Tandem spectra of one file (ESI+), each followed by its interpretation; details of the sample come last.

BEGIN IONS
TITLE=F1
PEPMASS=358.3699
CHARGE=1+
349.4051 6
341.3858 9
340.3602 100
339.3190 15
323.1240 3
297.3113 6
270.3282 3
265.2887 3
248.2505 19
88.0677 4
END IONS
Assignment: The ion is C22H48NO2+. Estimated probability 0.97. Retention 682 s.
Peak formulas, by exact mass: 340.3602 = C22H46NO+ (H2O lost)

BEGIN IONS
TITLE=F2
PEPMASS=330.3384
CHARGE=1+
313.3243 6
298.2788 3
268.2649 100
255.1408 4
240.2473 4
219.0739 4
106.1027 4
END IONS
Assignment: The ion is C20H44NO2+. Estimated probability 0.95. Retention 695 s.
Structure candidates for C20H40O2 [M+NH4]+, most likely first: eicosanoate, CCCCCCCCCCCCCCCCCCCC(=O)O, p=0.19 | ethyl stearate, CCCCCCCCCCCCCCCCCC(=O)OCC, p=0.05 | Octadecyl acetate, CCCCCCCCCCCCCCCCCCOC(C)=O, p=0.03 | something else, p=0.73
Peak formulas, by exact mass: 268.2649 = C17H34NO+ (C3H10O lost)

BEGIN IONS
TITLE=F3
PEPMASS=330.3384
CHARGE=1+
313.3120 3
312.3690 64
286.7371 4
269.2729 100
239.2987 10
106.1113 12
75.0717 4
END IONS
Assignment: The ion is C20H44NO2+. Estimated probability 0.94. Retention 705 s.

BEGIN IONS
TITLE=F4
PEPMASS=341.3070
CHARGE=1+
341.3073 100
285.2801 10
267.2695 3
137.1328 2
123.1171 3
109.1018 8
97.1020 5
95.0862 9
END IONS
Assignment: The ion is C21H41O3+. Likely class: Glycerolipids. Estimated probability 1.00. Retention 721 s.
Peak formulas, by exact mass: 95.0862 = C7H11+ | 97.1020 = C7H13+ | 109.1018 = C8H13+ | 123.1171 = C9H15+ | 137.1328 = C10H17+ | 267.2695 = C18H35O+ (C3H6O2 lost) | 285.2801 = C18H37O2+ (C3H4O lost) | 341.3073 = C21H41O3+ (precursor)

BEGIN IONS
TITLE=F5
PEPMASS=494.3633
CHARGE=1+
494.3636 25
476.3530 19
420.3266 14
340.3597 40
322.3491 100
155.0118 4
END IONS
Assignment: Lipid LPE O-20:1 (C25H52NO6P, [M+H]+); chains and positions are not fixed. Estimated probability 0.91. Retention 749 s.
Peak formulas, by exact mass: 155.0118 = C3H8O5P+ | 322.3491 = C22H44N+ (C3H9O6P lost) | 340.3597 = C22H46NO+ (C3H7O5P lost) | 420.3266 = C22H47NO4P+ (C3H6O2 lost) | 476.3530 = C25H51NO5P+ (H2O lost) | 494.3636 = C25H53NO6P+ (precursor)

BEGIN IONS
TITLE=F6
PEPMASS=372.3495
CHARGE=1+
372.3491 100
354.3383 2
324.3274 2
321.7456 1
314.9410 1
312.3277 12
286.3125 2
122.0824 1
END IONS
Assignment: The ion is C22H46NO3+. Estimated probability 1.00. Retention 759 s.
Structure candidates for C22H45NO3 [M+H]+, most likely first: N,N-bis(2-hydroxyethyl)octadec-9-en-1-amine oxide, CCCCCCCCC=CCCCCCCCC[N+]([O-])(CCO)CCO, p=0.24 | something else, p=0.76
Peak formulas, by exact mass: 122.0824 = C4H12NO3+ | 286.3125 = C18H40NO+ (C4H6O2 lost) | 312.3277 = C20H42NO+ (C2H4O2 lost) | 324.3274 = C21H42NO+ (CH4O2 lost) | 354.3383 = C22H44NO2+ (H2O lost) | 372.3491 = C22H46NO3+ (precursor)

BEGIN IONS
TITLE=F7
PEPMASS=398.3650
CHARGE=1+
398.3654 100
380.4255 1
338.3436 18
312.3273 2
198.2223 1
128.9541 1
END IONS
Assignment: The ion is C24H48NO3+. Estimated probability 0.99. Retention 769 s.
Peak formulas, by exact mass: 198.2223 = C13H28N+ | 312.3273 = C20H42NO+ (C4H6O2 lost) | 338.3436 = C22H44NO+ (C2H4O2 lost) | 398.3654 = C24H48NO3+ (precursor)

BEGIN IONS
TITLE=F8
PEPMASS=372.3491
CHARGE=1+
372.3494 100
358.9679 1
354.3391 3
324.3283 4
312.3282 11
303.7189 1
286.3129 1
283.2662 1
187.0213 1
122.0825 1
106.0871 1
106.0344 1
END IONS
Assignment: The ion is C22H46NO3+. Estimated probability 1.00. Retention 772 s.
Structure candidates for C22H45NO3 [M+H]+, most likely first: N,N-bis(2-hydroxyethyl)octadec-9-en-1-amine oxide, CCCCCCCCC=CCCCCCCCC[N+]([O-])(CCO)CCO, p=0.24 | something else, p=0.76
Peak formulas, by exact mass: 106.0871 = C4H12NO2+ | 122.0825 = C4H12NO3+ | 286.3129 = C18H40NO+ (C4H6O2 lost) | 312.3282 = C20H42NO+ (C2H4O2 lost) | 324.3283 = C21H42NO+ (CH4O2 lost) | 354.3391 = C22H44NO2+ (H2O lost) | 372.3494 = C22H46NO3+ (precursor)

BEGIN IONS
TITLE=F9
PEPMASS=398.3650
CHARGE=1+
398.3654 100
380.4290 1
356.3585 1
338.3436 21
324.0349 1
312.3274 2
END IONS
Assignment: The ion is C24H48NO3+. Likely class: Carboxylic acids and derivatives. Estimated probability 1.00. Retention 780 s.
Peak formulas, by exact mass: 312.3274 = C20H42NO+ (C4H6O2 lost) | 338.3436 = C22H44NO+ (C2H4O2 lost) | 398.3654 = C24H48NO3+ (precursor)

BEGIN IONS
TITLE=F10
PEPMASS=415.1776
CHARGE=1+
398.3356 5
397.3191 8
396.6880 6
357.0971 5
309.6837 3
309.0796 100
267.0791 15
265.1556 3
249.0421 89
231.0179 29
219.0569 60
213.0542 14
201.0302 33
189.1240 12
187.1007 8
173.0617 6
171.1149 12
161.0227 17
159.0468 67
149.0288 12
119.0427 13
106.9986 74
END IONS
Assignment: Unknown. Retention 788 s.

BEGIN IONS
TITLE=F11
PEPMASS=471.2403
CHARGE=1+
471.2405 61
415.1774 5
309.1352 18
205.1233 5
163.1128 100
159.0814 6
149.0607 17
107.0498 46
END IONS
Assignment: The ion is C27H35O7+. Estimated probability 0.97. Retention 790 s.
Peak formulas, by exact mass: 107.0498 = C7H7O+ | 149.0607 = C9H9O2+ | 159.0814 = C11H11O+ | 163.1128 = C11H15O+ | 205.1233 = C13H17O2+ | 309.1352 = C16H21O6+ (C11H14O lost) | 415.1774 = C23H27O7+ (C4H8 lost) | 471.2405 = C27H35O7+ (precursor)

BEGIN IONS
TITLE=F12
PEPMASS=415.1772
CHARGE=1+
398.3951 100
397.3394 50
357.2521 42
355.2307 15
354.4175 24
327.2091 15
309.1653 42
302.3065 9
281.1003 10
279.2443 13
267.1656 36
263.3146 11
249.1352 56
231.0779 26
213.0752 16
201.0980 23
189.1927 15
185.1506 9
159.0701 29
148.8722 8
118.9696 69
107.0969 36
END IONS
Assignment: Unassigned. Retention 800 s.

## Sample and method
Organism: Homo sapiens
Instrument: LTQ Orbitrap Velos
Preparation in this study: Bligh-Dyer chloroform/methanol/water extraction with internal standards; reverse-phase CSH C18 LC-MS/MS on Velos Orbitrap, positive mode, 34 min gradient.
Sample metadata: treatment: viral protein E plasmid; time: 48 h; material: cells; strain: HEK293T
Study: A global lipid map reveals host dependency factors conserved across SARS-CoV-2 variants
